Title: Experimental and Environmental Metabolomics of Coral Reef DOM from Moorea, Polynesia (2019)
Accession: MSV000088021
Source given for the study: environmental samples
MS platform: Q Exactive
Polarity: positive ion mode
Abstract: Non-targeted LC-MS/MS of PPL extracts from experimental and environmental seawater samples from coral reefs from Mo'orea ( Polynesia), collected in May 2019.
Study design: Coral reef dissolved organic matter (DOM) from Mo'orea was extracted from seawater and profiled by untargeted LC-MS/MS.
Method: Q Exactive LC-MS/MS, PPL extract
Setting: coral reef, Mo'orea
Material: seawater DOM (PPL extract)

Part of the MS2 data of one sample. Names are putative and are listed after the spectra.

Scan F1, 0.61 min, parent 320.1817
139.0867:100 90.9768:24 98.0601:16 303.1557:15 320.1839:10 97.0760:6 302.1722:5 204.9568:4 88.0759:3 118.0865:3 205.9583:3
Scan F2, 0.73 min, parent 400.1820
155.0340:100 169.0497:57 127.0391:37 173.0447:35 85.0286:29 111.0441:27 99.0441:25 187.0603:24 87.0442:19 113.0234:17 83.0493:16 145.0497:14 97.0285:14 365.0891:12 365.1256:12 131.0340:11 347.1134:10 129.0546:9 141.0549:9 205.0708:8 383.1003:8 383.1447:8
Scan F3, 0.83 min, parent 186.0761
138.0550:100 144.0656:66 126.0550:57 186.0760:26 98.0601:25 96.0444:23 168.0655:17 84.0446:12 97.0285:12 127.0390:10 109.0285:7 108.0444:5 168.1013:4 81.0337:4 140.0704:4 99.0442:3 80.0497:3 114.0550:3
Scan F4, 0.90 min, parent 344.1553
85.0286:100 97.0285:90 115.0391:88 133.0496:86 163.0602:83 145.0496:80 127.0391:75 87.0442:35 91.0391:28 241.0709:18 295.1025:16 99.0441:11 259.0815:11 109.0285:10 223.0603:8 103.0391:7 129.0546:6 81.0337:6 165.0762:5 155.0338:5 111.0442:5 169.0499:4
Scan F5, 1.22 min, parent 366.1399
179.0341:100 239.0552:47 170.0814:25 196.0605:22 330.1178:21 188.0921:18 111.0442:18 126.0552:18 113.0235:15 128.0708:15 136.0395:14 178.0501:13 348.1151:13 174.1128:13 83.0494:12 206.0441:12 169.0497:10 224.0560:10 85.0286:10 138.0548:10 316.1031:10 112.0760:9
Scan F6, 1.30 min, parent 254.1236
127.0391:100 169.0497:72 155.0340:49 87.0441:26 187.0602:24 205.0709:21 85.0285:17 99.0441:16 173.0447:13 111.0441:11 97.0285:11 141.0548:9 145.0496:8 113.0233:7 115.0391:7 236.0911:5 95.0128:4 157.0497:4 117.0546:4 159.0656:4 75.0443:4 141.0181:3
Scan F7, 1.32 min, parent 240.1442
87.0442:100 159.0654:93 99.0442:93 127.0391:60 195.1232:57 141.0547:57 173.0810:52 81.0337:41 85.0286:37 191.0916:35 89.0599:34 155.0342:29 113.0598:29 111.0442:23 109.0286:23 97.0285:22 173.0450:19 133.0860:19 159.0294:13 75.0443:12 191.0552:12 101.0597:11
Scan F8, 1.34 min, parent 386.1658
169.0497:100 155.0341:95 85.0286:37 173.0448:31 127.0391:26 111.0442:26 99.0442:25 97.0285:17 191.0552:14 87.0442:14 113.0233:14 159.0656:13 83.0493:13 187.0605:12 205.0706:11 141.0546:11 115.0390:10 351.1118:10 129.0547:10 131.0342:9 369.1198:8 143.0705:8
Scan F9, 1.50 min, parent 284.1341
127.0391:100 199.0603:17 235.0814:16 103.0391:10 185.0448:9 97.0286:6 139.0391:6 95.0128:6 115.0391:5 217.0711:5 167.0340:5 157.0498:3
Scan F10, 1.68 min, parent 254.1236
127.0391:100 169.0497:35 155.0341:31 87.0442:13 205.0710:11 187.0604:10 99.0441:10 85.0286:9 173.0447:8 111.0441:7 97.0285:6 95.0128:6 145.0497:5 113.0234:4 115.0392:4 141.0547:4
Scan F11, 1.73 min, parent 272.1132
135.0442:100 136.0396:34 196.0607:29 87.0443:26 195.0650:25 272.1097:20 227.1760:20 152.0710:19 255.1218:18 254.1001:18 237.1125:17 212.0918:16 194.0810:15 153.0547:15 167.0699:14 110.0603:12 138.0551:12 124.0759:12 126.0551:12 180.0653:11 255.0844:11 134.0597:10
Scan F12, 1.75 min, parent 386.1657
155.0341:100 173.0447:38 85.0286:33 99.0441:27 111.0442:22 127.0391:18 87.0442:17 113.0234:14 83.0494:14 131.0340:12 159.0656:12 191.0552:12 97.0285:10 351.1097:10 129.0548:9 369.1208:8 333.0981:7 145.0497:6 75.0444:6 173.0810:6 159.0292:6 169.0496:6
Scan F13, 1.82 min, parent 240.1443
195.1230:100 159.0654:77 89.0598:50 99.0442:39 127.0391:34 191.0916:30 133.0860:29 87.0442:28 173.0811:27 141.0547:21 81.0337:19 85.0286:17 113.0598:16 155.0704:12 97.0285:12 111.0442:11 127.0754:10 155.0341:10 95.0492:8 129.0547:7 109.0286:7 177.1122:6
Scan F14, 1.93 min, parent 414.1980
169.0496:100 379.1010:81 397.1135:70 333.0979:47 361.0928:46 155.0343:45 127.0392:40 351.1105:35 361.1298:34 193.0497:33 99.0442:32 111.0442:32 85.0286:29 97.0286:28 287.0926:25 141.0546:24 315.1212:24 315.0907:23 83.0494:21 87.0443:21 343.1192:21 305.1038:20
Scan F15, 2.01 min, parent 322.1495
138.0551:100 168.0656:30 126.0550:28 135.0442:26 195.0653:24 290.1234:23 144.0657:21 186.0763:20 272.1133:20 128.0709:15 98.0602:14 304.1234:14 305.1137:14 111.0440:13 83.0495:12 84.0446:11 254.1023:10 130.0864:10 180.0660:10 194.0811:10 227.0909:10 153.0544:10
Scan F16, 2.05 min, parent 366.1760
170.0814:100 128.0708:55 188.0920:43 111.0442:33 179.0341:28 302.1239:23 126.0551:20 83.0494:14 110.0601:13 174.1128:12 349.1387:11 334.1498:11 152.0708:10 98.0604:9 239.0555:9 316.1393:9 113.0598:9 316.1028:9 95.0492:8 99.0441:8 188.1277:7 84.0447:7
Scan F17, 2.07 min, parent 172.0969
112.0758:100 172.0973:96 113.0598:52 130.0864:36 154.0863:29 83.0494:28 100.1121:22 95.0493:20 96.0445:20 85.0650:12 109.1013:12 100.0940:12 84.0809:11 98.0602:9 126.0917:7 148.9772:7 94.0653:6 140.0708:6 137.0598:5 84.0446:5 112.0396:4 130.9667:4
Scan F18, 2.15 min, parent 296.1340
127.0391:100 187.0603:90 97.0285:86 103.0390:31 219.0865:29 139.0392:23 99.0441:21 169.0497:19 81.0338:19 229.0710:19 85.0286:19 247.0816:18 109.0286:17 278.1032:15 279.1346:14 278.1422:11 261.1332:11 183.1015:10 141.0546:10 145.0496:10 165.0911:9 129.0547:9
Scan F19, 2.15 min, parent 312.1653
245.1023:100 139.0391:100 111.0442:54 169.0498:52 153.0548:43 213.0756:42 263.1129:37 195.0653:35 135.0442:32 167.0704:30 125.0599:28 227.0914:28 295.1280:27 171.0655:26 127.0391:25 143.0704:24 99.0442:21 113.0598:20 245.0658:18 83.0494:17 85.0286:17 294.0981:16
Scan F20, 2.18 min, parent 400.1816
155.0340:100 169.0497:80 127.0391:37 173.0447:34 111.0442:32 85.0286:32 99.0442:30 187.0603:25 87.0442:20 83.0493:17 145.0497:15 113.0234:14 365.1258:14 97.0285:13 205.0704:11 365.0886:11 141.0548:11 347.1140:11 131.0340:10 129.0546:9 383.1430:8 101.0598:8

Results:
F1 (320.1817): Best ion formula, uncertain: C13H26N3O6+.
Peak formulas, by exact mass: 320.1839 C13H26N3O6+ precursor; 303.1557 C13H23N2O6+ (NH3 lost); 302.1722 C13H24N3O5+ (H2O lost); 139.0867 C7H11N2O+; 98.0601 C5H8NO+; 97.0760 C5H9N2+
F2 (400.1820): C15H30NO11+; most likely C15H26O11 as [M+NH4]+. No structure assigned. Likely class: Organooxygen compounds.
Peak formulas, by exact mass: 205.0708 C8H13O6+; 187.0603 C8H11O5+; 173.0447 C7H9O5+; 169.0497 C8H9O4+; 155.0340 C7H7O4+; 145.0497 C6H9O4+; 141.0549 C7H9O3+; 131.0340 C5H7O4+; 129.0546 C6H9O3+; 127.0391 C6H7O3+; 113.0234 C5H5O3+; 111.0441 C6H7O2+; 99.0441 C5H7O2+; 97.0285 C5H5O2+; 87.0442 C4H7O2+; 85.0286 C4H5O2+; 83.0493 C5H7O+
F3 (186.0761): The ion is C8H12NO4+. Likely class: Organooxygen compounds. Possibly formed in the source.
Peak formulas, by exact mass: 186.0760 C8H12NO4+ precursor; 168.0655 C8H10NO3+ (H2O lost); 144.0656 C6H10NO3+ (C2H2O lost); 140.0704 C7H10NO2+ (CH2O2 lost); 138.0550 C7H8NO2+ (CH4O2 lost); 127.0390 C6H7O3+ (C2H5NO lost); 126.0550 C6H8NO2+ (C2H4O2 lost); 109.0285 C6H5O2+ (C2H7NO2 lost); 108.0444 C6H6NO+ (C2H6O3 lost); 98.0601 C5H8NO+ (C3H4O3 lost); 97.0285 C5H5O2+ (C3H7NO2 lost); 96.0444 C5H6NO+ (C3H6O3 lost); 84.0446 C4H6NO+; 81.0337 C5H5O+
F4 (344.1553): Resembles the [M+NH4]+ spectrum of 3-Hexenylvicianoside (CCC=CCCOC1OC(COC2OCC(O)C(O)C2O)C(O)C(O)C1O, m/z 412.2177); the precursor differs by -C5H8. Likely C12H22O10, observed as [M+NH4]+. The formula is firmer than the structure.
Peak formulas, by exact mass: 295.1025 C11H19O9+ (CH7NO lost); 259.0815 C11H15O7+ (CH11NO3 lost); 241.0709 C11H13O6+; 165.0762 C6H13O5+; 163.0602 C6H11O5+; 145.0496 C6H9O4+; 133.0496 C5H9O4+; 129.0546 C6H9O3+; 127.0391 C6H7O3+; 115.0391 C5H7O3+; 111.0442 C6H7O2+; 109.0285 C6H5O2+; 103.0391 C4H7O3+; 99.0441 C5H7O2+; 97.0285 C5H5O2+; 91.0391 C3H7O3+; 85.0286 C4H5O2+
F5 (366.1399): C14H24NO10+; most likely C14H23NO10 as [M+H]+. No structure assigned.
Peak formulas, by exact mass: 330.1178 C14H20NO8+ (2 H2O lost); 316.1031 C13H18NO8+ (CH6O2 lost); 239.0552 C11H11O6+; 196.0605 C9H10NO4+; 188.0921 C8H14NO4+; 179.0341 C9H7O4+; 178.0501 C9H8NO3+; 174.1128 C8H16NO3+; 170.0814 C8H12NO3+; 169.0497 C8H9O4+; 138.0548 C7H8NO2+; 136.0395 C7H6NO2+; 128.0708 C6H10NO2+; 126.0552 C6H8NO2+; 113.0235 C5H5O3+; 112.0760 C6H10NO+; 111.0442 C6H7O2+; 85.0286 C4H5O2+; 83.0494 C5H7O+
F6 (254.1236): C9H20NO7+; most likely C9H16O7 as [M+NH4]+. No structure assigned.
Peak formulas, by exact mass: 205.0709 C8H13O6+ (CH7NO lost); 187.0602 C8H11O5+ (CH9NO2 lost); 173.0447 C7H9O5+ (C2H11NO2 lost); 169.0497 C8H9O4+ (CH11NO3 lost); 157.0497 C7H9O4+ (C2H11NO3 lost); 155.0340 C7H7O4+ (C2H13NO3 lost); 145.0496 C6H9O4+; 141.0548 C7H9O3+; 127.0391 C6H7O3+; 117.0546 C5H9O3+; 115.0391 C5H7O3+; 113.0233 C5H5O3+; 111.0441 C6H7O2+; 99.0441 C5H7O2+; 97.0285 C5H5O2+; 95.0128 C5H3O2+; 87.0441 C4H7O2+; 85.0285 C4H5O2+
F7 (240.1442): C9H22NO6+; most likely C9H18O6 as [M+NH4]+. No structure assigned.
Peak formulas, by exact mass: 195.1232 C8H19O5+ (CH3NO lost); 191.0916 C8H15O5+ (CH7NO lost); 173.0810 C8H13O4+ (CH9NO2 lost); 159.0654 C7H11O4+ (C2H11NO2 lost); 141.0547 C7H9O3+ (C2H13NO3 lost); 133.0860 C6H13O3+; 127.0391 C6H7O3+; 113.0598 C6H9O2+; 111.0442 C6H7O2+; 109.0286 C6H5O2+; 101.0597 C5H9O2+; 99.0442 C5H7O2+; 97.0285 C5H5O2+; 89.0599 C4H9O2+; 87.0442 C4H7O2+; 85.0286 C4H5O2+; 81.0337 C5H5O+; 75.0443 C3H7O2+
F8 (386.1658): C14H28NO11+; most likely C14H24O11 as [M+NH4]+. No structure assigned. Likely class: Organooxygen compounds.
Peak formulas, by exact mass: 205.0706 C8H13O6+; 191.0552 C7H11O6+; 187.0605 C8H11O5+; 173.0448 C7H9O5+; 169.0497 C8H9O4+; 159.0656 C7H11O4+; 155.0341 C7H7O4+; 143.0705 C7H11O3+; 141.0546 C7H9O3+; 131.0342 C5H7O4+; 129.0547 C6H9O3+; 127.0391 C6H7O3+; 115.0390 C5H7O3+; 113.0233 C5H5O3+; 111.0442 C6H7O2+; 99.0442 C5H7O2+; 97.0285 C5H5O2+; 87.0442 C4H7O2+; 85.0286 C4H5O2+; 83.0493 C5H7O+
F9 (284.1341): C10H22NO8+; most likely C10H18O8 as [M+NH4]+. No structure assigned. Likely class: Organooxygen compounds.
Chance of each structure for C10H18O8 [M+NH4]+: COC(=O)C1(OC)CC(O)C(O)C(C(O)CO)O1 (in silico): 16%; COC1(C(=O)O)CC(O)CC(C(O)C(O)CO)O1: 4%; none of these: 80%
Peak formulas, by exact mass: 235.0814 C9H15O7+ (CH7NO lost); 217.0711 C9H13O6+ (CH9NO2 lost); 199.0603 C9H11O5+ (CH11NO3 lost); 185.0448 C8H9O5+ (C2H13NO3 lost); 167.0340 C8H7O4+; 139.0391 C7H7O3+; 127.0391 C6H7O3+; 115.0391 C5H7O3+; 103.0391 C4H7O3+; 97.0286 C5H5O2+; 95.0128 C5H3O2+
F10 (254.1236): C9H20NO7+; most likely C9H16O7 as [M+NH4]+. No structure assigned.
Peak formulas, by exact mass: 205.0710 C8H13O6+ (CH7NO lost); 187.0604 C8H11O5+ (CH9NO2 lost); 173.0447 C7H9O5+ (C2H11NO2 lost); 169.0497 C8H9O4+ (CH11NO3 lost); 155.0341 C7H7O4+ (C2H13NO3 lost); 145.0497 C6H9O4+; 127.0391 C6H7O3+; 113.0234 C5H5O3+; 111.0441 C6H7O2+; 99.0441 C5H7O2+; 97.0285 C5H5O2+; 95.0128 C5H3O2+; 87.0442 C4H7O2+; 85.0286 C4H5O2+
F11 (272.1132): The ion is C12H18NO6+.
Peak formulas, by exact mass: 212.0918 C10H14NO4+ (C2H4O2 lost); 196.0607 C9H10NO4+ (C3H8O2 lost); 195.0650 C10H11O4+ (C2H7NO2 lost); 194.0810 C10H12NO3+ (C2H6O3 lost); 180.0653 C9H10NO3+ (C3H8O3 lost); 167.0699 C9H11O3+; 153.0547 C8H9O3+; 152.0710 C8H10NO2+; 138.0551 C7H8NO2+; 136.0396 C7H6NO2+; 135.0442 C8H7O2+; 134.0597 C8H8NO+; 126.0551 C6H8NO2+; 124.0759 C7H10NO+; 110.0603 C6H8NO+; 87.0443 C4H7O2+
F12 (386.1657): C14H28NO11+; most likely C14H24O11 as [M+NH4]+. No structure assigned. Likely class: Organooxygen compounds.
Peak formulas, by exact mass: 191.0552 C7H11O6+; 173.0810 C8H13O4+; 173.0447 C7H9O5+; 169.0496 C8H9O4+; 159.0656 C7H11O4+; 159.0292 C6H7O5+; 155.0341 C7H7O4+; 145.0497 C6H9O4+; 131.0340 C5H7O4+; 129.0548 C6H9O3+; 127.0391 C6H7O3+; 113.0234 C5H5O3+; 111.0442 C6H7O2+; 99.0441 C5H7O2+; 97.0285 C5H5O2+; 87.0442 C4H7O2+; 85.0286 C4H5O2+; 83.0494 C5H7O+; 75.0444 C3H7O2+
F13 (240.1443): The ion is C9H22NO6+.
Peak formulas, by exact mass: 195.1230 C8H19O5+ (CH3NO lost); 191.0916 C8H15O5+ (CH7NO lost); 177.1122 C8H17O4+ (CH5NO2 lost); 173.0811 C8H13O4+ (CH9NO2 lost); 159.0654 C7H11O4+ (C2H11NO2 lost); 155.0704 C8H11O3+ (CH11NO3 lost); 141.0547 C7H9O3+ (C2H13NO3 lost); 133.0860 C6H13O3+; 129.0547 C6H9O3+; 127.0754 C7H11O2+; 127.0391 C6H7O3+; 113.0598 C6H9O2+; 111.0442 C6H7O2+; 109.0286 C6H5O2+; 99.0442 C5H7O2+; 97.0285 C5H5O2+; 95.0492 C6H7O+; 89.0598 C4H9O2+; 87.0442 C4H7O2+; 85.0286 C4H5O2+; 81.0337 C5H5O+
F14 (414.1980): C16H32NO11+; most likely C16H28O11 as [M+NH4]+. No structure assigned.
Peak formulas, by exact mass: 193.0497 C10H9O4+; 169.0496 C8H9O4+; 155.0343 C7H7O4+; 141.0546 C7H9O3+; 127.0392 C6H7O3+; 111.0442 C6H7O2+; 99.0442 C5H7O2+; 97.0286 C5H5O2+; 87.0443 C4H7O2+; 85.0286 C4H5O2+; 83.0494 C5H7O+
F15 (322.1495): C13H24NO8+; most likely C13H23NO8 as [M+H]+. No structure assigned. Likely class: Organooxygen compounds.
Peak formulas, by exact mass: 290.1234 C12H20NO7+ (CH4O lost); 272.1133 C12H18NO6+ (CH6O2 lost); 254.1023 C12H16NO5+ (CH8O3 lost); 227.0909 C11H15O5+ (C2H9NO3 lost); 195.0653 C10H11O4+; 194.0811 C10H12NO3+; 186.0763 C8H12NO4+; 168.0656 C8H10NO3+; 153.0544 C8H9O3+; 144.0657 C6H10NO3+; 138.0551 C7H8NO2+; 135.0442 C8H7O2+; 130.0864 C6H12NO2+; 128.0709 C6H10NO2+; 126.0550 C6H8NO2+; 111.0440 C6H7O2+; 98.0602 C5H8NO+; 84.0446 C4H6NO+; 83.0495 C5H7O+
F16 (366.1760): C15H28NO9+; most likely C15H27NO9 as [M+H]+. No structure assigned. Likely class: Organooxygen compounds.
Peak formulas, by exact mass: 334.1498 C14H24NO8+ (CH4O lost); 316.1393 C14H22NO7+ (CH6O2 lost); 302.1239 C13H20NO7+ (C2H8O2 lost); 188.1277 C9H18NO3+; 188.0920 C8H14NO4+; 179.0341 C9H7O4+; 174.1128 C8H16NO3+; 170.0814 C8H12NO3+; 152.0708 C8H10NO2+; 128.0708 C6H10NO2+; 126.0551 C6H8NO2+; 113.0598 C6H9O2+; 111.0442 C6H7O2+; 110.0601 C6H8NO+; 99.0441 C5H7O2+; 98.0604 C5H8NO+; 95.0492 C6H7O+; 84.0447 C4H6NO+; 83.0494 C5H7O+
F17 (172.0969): The ion is C8H14NO3+.
Peak formulas, by exact mass: 172.0973 C8H14NO3+ precursor; 154.0863 C8H12NO2+ (H2O lost); 140.0708 C7H10NO2+ (CH4O lost); 137.0598 C8H9O2+ (H2O + NH3 lost); 130.0864 C6H12NO2+ (C2H2O lost); 126.0917 C7H12NO+ (CH2O2 lost); 113.0598 C6H9O2+ (C2H5NO lost); 112.0758 C6H10NO+ (C2H4O2 lost); 112.0396 C5H6NO2+ (C3H8O lost); 100.1121 C6H14N+ (C2O3 lost); 98.0602 C5H8NO+ (C3H6O2 lost); 96.0445 C5H6NO+ (C3H8O2 lost); 95.0493 C6H7O+ (C2H7NO2 lost); 94.0653 C6H8N+ (C2H6O3 lost); 85.0650 C5H9O+ (C3H5NO2 lost); 84.0809 C5H10N+ (C3H4O3 lost); 84.0446 C4H6NO+ (C4H8O2 lost); 83.0494 C5H7O+ (C3H7NO2 lost)
F18 (296.1340): C11H22NO8+; most likely C11H18O8 as [M+NH4]+. No structure assigned.
Peak formulas, by exact mass: 247.0816 C10H15O7+ (CH7NO lost); 229.0710 C10H13O6+ (CH9NO2 lost); 219.0865 C9H15O6+ (C2H7NO2 lost); 187.0603 C8H11O5+; 183.1015 C10H15O3+; 169.0497 C8H9O4+; 165.0911 C10H13O2+; 145.0496 C6H9O4+; 141.0546 C7H9O3+; 139.0392 C7H7O3+; 129.0547 C6H9O3+; 127.0391 C6H7O3+; 109.0286 C6H5O2+; 103.0390 C4H7O3+; 99.0441 C5H7O2+; 97.0285 C5H5O2+; 85.0286 C4H5O2+; 81.0338 C5H5O+
F19 (312.1653): C12H26NO8+; most likely C12H22O8 as [M+NH4]+. No structure assigned.
Peak formulas, by exact mass: 263.1129 C11H19O7+ (CH7NO lost); 245.1023 C11H17O6+ (CH9NO2 lost); 227.0914 C11H15O5+ (CH11NO3 lost); 213.0756 C10H13O5+ (C2H13NO3 lost); 195.0653 C10H11O4+; 171.0655 C8H11O4+; 169.0498 C8H9O4+; 167.0704 C9H11O3+; 153.0548 C8H9O3+; 143.0704 C7H11O3+; 139.0391 C7H7O3+; 135.0442 C8H7O2+; 127.0391 C6H7O3+; 125.0599 C7H9O2+; 113.0598 C6H9O2+; 111.0442 C6H7O2+; 99.0442 C5H7O2+; 85.0286 C4H5O2+; 83.0494 C5H7O+
F20 (400.1816): C15H30NO11+; most likely C15H26O11 as [M+NH4]+. No structure assigned. Likely class: Organooxygen compounds.
Peak formulas, by exact mass: 205.0704 C8H13O6+; 187.0603 C8H11O5+; 173.0447 C7H9O5+; 169.0497 C8H9O4+; 155.0340 C7H7O4+; 145.0497 C6H9O4+; 141.0548 C7H9O3+; 131.0340 C5H7O4+; 129.0546 C6H9O3+; 127.0391 C6H7O3+; 113.0234 C5H5O3+; 111.0442 C6H7O2+; 101.0598 C5H9O2+; 99.0442 C5H7O2+; 97.0285 C5H5O2+; 87.0442 C4H7O2+; 85.0286 C4H5O2+; 83.0493 C5H7O+
